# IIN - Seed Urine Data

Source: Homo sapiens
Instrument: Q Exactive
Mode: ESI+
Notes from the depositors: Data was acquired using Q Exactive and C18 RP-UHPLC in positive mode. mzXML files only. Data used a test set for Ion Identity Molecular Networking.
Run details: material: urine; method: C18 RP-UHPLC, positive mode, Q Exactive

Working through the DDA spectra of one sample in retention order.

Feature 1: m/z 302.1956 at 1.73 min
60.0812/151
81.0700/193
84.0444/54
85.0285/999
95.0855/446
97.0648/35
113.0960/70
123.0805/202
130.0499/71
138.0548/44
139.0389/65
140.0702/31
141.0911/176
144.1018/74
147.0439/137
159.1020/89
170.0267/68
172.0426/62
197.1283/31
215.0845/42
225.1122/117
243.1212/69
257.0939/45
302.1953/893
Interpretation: Fragments are those of a acylcarnitine. Mass fits CAR 8:1;O, C15H27NO5, as [M+H]+.

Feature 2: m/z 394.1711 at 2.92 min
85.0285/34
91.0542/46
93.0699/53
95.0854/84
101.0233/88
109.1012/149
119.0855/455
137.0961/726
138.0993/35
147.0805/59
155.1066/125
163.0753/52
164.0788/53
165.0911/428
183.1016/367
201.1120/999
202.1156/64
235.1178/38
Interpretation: Assigned ions: 201.1120 C10H17O4+, 137.0961 C9H13O+. C16H28NO10+; most likely C16H24O10 as [M+NH4]+. No structure assigned.

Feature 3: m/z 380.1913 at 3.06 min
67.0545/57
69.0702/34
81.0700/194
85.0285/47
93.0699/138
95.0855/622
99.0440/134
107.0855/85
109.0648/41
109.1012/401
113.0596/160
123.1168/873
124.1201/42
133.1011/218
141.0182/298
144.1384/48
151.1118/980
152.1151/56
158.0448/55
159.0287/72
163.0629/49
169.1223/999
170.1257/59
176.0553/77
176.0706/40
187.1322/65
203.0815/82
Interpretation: Main product ions: 169.1223 C10H17O2+, 151.1118 C10H15O+, 123.1168 C9H15+. C16H30NO9+; most likely C16H26O9 as [M+NH4]+. No structure assigned.

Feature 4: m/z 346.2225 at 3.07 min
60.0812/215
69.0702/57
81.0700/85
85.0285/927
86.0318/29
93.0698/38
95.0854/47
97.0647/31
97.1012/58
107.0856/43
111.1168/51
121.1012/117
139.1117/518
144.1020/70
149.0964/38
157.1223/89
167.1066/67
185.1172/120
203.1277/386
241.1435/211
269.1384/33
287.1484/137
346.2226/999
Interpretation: Main product ions: 203.1277 C10H19O4+, 139.1117 C9H15O+, 85.0285 C4H5O2+. acylcarnitine; CAR 10:1;O2; C17H31NO6; [M+H]+. The places of the oxygens and of any double bond are not determined.

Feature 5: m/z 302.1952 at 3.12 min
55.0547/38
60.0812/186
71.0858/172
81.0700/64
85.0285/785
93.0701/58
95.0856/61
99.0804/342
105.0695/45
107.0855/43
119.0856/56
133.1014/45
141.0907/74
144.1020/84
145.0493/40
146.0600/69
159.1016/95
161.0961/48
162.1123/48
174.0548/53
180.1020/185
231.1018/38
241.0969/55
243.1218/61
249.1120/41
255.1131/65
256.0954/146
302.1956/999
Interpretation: Level 3: CAR 8:1;O | C15H27NO5 | [M+H]+.

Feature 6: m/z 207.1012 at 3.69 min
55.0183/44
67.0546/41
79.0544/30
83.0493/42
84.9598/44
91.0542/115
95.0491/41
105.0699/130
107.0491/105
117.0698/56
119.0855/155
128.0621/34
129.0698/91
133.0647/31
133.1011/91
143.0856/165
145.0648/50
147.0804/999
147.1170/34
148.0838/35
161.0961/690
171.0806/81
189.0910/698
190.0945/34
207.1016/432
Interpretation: Peaks explained: 189.0910 C12H13O2+, 161.0961 C11H13O+, 147.0804 C10H11O+. Ion formula C12H15O3+; adduct and structure open. Possibly formed in the source.

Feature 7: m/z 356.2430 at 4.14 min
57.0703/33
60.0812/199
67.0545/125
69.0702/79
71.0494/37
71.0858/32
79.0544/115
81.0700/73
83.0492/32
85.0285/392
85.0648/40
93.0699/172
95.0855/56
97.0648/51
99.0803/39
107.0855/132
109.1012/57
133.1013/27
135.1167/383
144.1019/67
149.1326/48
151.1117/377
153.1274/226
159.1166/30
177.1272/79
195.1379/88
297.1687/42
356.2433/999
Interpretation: Main product ions: 153.1274 C10H17O+, 151.1117 C10H15O+, 135.1167 C10H15+, 93.0699 C7H9+, 85.0285 C4H5O2+, 60.0812 C3H10N+. [M+H]+ of CAR 12:2;O, C19H33NO5 (rule-based lipid annotation). The places of the oxygens and of any double bond are not determined.

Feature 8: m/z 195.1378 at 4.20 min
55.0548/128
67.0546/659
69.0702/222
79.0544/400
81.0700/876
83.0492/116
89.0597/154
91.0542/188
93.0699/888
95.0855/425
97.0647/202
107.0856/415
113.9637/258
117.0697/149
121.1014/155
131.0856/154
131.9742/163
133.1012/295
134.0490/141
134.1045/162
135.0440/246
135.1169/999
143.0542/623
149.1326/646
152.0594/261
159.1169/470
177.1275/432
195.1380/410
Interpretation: Ion formula C12H19O2+; adduct and structure open.

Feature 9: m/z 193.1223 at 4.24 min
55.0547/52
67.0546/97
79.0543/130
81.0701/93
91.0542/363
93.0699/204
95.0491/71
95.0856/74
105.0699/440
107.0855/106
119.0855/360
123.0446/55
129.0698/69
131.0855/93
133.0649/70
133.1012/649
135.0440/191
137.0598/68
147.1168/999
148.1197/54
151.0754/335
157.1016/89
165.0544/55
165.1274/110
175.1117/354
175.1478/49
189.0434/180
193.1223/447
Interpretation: Fragments: 147.1168 C11H15+, 133.1012 C10H13+, 105.0699 C8H9+, 91.0542 C7H7+. Ion formula C12H17O2+; adduct and structure open.

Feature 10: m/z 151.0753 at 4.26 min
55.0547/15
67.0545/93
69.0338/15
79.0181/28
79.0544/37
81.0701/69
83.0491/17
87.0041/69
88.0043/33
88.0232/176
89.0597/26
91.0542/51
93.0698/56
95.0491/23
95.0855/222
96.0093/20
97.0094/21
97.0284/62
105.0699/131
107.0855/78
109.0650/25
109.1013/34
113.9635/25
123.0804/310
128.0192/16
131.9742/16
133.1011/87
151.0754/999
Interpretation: Fragment formulas: 123.0804 C8H11O+, 105.0699 C8H9+, 95.0855 C7H11+, 67.0545 C5H7+. Ion formula C9H11O2+; adduct and structure open.

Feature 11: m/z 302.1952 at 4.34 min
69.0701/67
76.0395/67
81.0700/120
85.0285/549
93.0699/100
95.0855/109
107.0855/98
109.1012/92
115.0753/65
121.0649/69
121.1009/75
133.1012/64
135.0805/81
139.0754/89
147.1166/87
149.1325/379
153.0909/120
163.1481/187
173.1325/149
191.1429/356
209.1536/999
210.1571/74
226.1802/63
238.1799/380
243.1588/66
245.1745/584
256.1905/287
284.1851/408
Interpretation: Fragments: 245.1745 C13H25O4+, 209.1536 C13H21O2+. acylcarnitine; CAR 8:1;O; C15H27NO5; [M+H]+.

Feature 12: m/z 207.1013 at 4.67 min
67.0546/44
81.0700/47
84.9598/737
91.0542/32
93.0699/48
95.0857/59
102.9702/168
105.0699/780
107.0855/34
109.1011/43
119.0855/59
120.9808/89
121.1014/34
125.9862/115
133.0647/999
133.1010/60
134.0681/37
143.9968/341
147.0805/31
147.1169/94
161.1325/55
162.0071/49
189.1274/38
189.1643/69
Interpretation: Main product ions: 133.1010 C10H13+, 133.0647 C9H9O+, 119.0855 C9H11+, 105.0699 C8H9+, 95.0857 C7H11+, 93.0699 C7H9+. Ion formula C12H15O3+; adduct and structure open.
